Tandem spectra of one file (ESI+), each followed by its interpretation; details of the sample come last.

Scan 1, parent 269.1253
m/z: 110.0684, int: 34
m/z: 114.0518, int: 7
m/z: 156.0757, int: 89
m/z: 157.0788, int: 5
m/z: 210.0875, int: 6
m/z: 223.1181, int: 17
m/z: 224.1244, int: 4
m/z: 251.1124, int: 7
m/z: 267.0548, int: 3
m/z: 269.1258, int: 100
Putatively N-Acetyl-L-carnosine (C11H16N4O4, [M+H]+): CC(=O)NCCC(=O)NC(Cc1cnc[nH]1)C(=O)O. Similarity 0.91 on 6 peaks. It comes off at 18 s.
Peaks: 251.1124 C11H15N4O3+ (loss of H2O); 223.1181 C10H15N4O2+ (loss of CH2O2); 156.0757 C6H10N3O2+ from *NC(Cc1cnc[nH]1)C(=O)O

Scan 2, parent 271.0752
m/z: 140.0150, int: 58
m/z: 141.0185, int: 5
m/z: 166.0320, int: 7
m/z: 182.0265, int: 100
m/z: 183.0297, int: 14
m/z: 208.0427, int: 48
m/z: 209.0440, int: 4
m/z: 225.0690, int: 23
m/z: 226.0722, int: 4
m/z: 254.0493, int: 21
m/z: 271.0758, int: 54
Unknown. It comes off at 44 s.

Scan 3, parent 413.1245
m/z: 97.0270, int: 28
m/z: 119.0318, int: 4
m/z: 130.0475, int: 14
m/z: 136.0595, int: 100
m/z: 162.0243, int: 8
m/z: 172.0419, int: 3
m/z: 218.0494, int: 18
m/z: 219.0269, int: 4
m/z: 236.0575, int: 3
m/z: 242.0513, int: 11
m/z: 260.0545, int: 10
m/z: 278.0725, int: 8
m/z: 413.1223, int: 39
Ion C15H21N6O6S+, likely [M+H]+ of C15H20N6O6S; structure open. Confidence 0.94. It comes off at 49 s.
Peaks: 413.1223 C15H21N6O6S+ (precursor); 136.0595 C4H10NO4+; 97.0270 C5H5O2+
Ranked candidates for C15H20N6O6S [M+H]+: 22% CC(=O)NC(CSCC1OC(n2cnc3c(N)ncnc32)C(O)C1O)C(=O)O (in silico); 78% other

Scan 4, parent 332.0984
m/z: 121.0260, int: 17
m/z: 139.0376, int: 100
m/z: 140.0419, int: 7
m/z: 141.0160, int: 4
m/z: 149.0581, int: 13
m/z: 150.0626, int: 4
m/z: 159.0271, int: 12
Ion C13H18NO9+, likely [M+NH4]+ of C13H14O9; structure open. Confidence 0.99. It comes off at 120 s.
Peaks: 159.0271 C6H7O5+ (loss of C7H11NO4); 149.0581 C9H9O2+ (loss of C4H9NO7); 139.0376 C7H7O3+ (loss of C6H11NO6)
Ranked candidates for C13H14O9 [M+NH4]+: 24% 1-Salicylate glucuronide, O=C(O)c1ccccc1OC1OC(C(=O)O)C(O)C(O)C1O; 13% Salicylacyl glucuronide, O=C(OC1OC(C(=O)O)C(O)C(O)C1O)c1ccccc1O; 5% O=C(O)c1ccc(OC2OC(C(=O)O)C(O)C(O)C2O)cc1; 58% other

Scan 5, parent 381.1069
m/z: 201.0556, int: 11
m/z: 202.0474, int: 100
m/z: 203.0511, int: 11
The ion is C18H18N2NaO6+. Another ion of the same compound would help confirm this. Confidence 0.92. It comes off at 121 s.
Peaks: 202.0474 C11H8NO3+ (loss of C7H10NNaO3)

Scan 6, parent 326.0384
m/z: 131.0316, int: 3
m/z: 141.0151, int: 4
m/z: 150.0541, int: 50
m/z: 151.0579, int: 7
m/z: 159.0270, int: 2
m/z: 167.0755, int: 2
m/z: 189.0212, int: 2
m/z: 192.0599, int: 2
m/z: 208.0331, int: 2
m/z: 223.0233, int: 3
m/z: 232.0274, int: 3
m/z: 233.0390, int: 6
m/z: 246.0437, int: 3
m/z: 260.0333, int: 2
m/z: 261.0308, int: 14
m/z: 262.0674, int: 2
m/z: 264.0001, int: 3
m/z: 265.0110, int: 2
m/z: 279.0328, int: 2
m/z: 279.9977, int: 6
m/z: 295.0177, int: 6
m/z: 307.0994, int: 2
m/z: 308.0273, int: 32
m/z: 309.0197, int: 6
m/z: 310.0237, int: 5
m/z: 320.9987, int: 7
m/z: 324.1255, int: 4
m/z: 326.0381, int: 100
Best formula C16H8FN3O2S as [M+H]+; not identified further. It comes off at 125 s.

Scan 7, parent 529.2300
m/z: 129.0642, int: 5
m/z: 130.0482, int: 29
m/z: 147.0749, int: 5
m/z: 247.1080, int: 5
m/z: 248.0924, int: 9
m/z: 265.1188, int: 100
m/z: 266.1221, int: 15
The ion is C26H33N4O8+. Confidence 0.99. It comes off at 130 s.
Peaks: 265.1188 C16H15N3O+•; 147.0749 C5H11N2O3+; 130.0482 C5H8NO3+; 129.0642 C5H9N2O2+

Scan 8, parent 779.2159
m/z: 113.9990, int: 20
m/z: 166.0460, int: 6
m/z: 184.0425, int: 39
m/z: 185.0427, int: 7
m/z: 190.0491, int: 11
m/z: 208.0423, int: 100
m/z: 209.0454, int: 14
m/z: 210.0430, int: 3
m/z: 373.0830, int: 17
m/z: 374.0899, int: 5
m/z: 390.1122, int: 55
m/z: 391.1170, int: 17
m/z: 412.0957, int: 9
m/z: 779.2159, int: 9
The ion is C36H39N6O10S2+. Confidence 0.96. It comes off at 134 s.
Peaks: 779.2159 C36H39N6O10S2+ (precursor); 190.0491 C10H8NO3+; 185.0427 C8H9O5+; 166.0460 C4H12N3S2+

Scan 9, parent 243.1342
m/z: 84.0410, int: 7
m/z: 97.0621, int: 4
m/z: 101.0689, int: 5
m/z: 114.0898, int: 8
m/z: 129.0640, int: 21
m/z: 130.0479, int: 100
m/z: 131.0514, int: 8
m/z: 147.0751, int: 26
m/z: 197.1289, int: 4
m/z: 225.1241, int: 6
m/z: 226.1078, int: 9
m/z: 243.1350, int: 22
The ion is C11H19N2O4+. Likely class: Carboxylic acids and derivatives. Confidence 1.00. It comes off at 134 s.
Peaks: 243.1350 C11H19N2O4+ (precursor); 147.0751 C5H11N2O3+ (loss of C6H8O); 130.0479 C5H8NO3+ (loss of C6H11NO); 129.0640 C5H9N2O2+ (loss of C6H10O2); 114.0898 C6H12NO+ (loss of C5H7NO3)

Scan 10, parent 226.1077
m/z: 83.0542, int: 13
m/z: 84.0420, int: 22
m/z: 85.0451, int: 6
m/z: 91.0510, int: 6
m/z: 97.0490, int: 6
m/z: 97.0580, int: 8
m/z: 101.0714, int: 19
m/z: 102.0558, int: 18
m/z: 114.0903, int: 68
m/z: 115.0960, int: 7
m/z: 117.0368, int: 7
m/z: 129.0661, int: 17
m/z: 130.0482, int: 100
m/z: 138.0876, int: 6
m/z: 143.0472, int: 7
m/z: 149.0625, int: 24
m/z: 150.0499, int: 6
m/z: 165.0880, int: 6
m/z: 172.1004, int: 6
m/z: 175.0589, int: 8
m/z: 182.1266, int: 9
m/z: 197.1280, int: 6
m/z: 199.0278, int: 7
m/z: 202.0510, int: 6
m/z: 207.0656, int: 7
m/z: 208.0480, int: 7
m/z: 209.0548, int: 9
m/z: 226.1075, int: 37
The ion is C11H16NO4+. Confidence 0.92. It comes off at 135 s.
Peaks: 226.1075 C11H16NO4+ (precursor); 143.0472 C10H7O+ (loss of CH9NO3); 130.0482 C5H8NO3+ (loss of C6H8O); 114.0903 C6H12NO+ (loss of C5H4O3)

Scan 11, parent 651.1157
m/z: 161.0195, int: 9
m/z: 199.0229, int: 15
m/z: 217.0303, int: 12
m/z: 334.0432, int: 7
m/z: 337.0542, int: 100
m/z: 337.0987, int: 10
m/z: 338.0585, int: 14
The ion is C26H28NaO18+. Confidence 0.99. It comes off at 139 s.
Peaks: 337.0542 C15H13O9+; 217.0303 C6H10NaO7+; 199.0229 C8H7O6+; 161.0195 C7H6NaO3+

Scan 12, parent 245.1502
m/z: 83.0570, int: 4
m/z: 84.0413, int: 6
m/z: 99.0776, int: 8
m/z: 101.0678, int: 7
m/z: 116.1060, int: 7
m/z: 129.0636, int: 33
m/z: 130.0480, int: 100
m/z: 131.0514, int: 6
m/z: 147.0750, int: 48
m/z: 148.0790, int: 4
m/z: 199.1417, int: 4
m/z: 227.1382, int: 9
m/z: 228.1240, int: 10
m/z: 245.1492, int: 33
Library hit: CCCCCC(=O)NC(CCC(N)=O)C(=O)O; C11H20N2O4; [M+H]+. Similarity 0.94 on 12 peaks. It comes off at 144 s.
Peaks: 245.1492 C11H21N2O4+ (precursor); 227.1382 C11H19N2O3+ (loss of H2O); 199.1417 C10H19N2O2+ (loss of CH2O2); 147.0750 C5H11N2O3+ from *NC(CCC(N)=O)C(=O)O; 130.0480 C5H8NO3+ from *C(CCC(N)=O)C(=O)O; 116.1060 C6H14NO+ from *NC(=O)CCCCC

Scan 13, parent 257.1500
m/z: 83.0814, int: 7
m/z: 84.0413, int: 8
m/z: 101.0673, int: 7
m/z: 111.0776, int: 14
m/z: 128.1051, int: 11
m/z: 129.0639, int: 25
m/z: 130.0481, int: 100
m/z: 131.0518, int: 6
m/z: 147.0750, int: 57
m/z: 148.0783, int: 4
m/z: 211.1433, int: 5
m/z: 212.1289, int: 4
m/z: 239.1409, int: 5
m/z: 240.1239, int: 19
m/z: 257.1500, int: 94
Level 2: C12H20N2O4 | [M+H]+ | C(CC(NC(=O)C=CCCCC)C(=O)O)C(N)=O. It comes off at 152 s.
Peaks: 257.1500 C12H21N2O4+ (precursor); 211.1433 C11H19N2O2+ (loss of CH2O2); 147.0750 C5H11N2O3+ from *NC(CCC(N)=O)C(=O)O; 130.0481 C5H8NO3+ from *C(CCC(N)=O)C(=O)O; 128.1051 C7H14NO+ from *NC(=O)C=CCCCC

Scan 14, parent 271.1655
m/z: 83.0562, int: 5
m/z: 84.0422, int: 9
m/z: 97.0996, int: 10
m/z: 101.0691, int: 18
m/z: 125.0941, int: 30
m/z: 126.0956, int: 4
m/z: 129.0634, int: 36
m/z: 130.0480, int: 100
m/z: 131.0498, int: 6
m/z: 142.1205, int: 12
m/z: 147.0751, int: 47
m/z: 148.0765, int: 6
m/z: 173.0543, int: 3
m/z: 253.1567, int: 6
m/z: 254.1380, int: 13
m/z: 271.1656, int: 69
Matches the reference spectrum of FA 8:1 amide of glutamine: C13H22N2O4, ion [M+H]+. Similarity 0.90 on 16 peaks. It comes off at 169 s.
Peaks: 271.1656 C13H23N2O4+ (precursor); 147.0751 C5H11N2O3+ (loss of C8H12O); 130.0480 C5H8NO3+ (loss of C8H15NO); 125.0941 C8H13O+ (loss of C5H10N2O3); 97.0996 C7H13+ (loss of C6H10N2O4)

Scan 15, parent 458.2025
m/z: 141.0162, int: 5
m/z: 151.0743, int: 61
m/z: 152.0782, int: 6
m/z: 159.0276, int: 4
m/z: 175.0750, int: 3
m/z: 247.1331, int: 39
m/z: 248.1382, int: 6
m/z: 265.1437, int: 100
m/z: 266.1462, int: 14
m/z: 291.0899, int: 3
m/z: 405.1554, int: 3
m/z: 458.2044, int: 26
The ion is C21H32NO10+. Likely class: Organooxygen compounds. Confidence 1.00. It comes off at 172 s.
Peaks: 265.1437 C18H19NO+•; 247.1331 C18H17N+•; 151.0743 C9H11O2+; 141.0162 C6H5O4+

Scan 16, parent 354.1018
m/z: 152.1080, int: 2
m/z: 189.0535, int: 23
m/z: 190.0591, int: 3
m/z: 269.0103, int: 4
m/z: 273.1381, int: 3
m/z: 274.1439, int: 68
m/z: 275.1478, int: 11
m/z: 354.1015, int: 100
No annotation. It comes off at 184 s.

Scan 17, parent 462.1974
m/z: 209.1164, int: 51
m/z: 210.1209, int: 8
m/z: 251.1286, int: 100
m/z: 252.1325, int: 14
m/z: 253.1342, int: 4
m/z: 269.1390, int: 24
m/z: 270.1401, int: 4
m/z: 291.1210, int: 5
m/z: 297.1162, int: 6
The ion is C20H32NO11+. Confidence 0.99. It comes off at 204 s.
Peaks: 297.1162 C11H21O9+ (loss of C9H11NO2); 269.1390 C17H19NO2+•; 251.1286 C17H17NO+•; 209.1164 C12H17O3+

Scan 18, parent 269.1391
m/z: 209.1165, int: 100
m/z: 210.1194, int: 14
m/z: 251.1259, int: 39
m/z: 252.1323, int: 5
The ion is C14H21O5+. Another ion of the same compound would help confirm this. Confidence 0.96. It comes off at 205 s.
Peaks: 251.1259 C14H19O4+ (loss of H2O); 209.1165 C12H17O3+ (loss of C2H4O2)

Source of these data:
Species: Homo sapiens
Acquired on: maXis
Material: urine
Clinical group: healthy
Study: DrugMetabolism
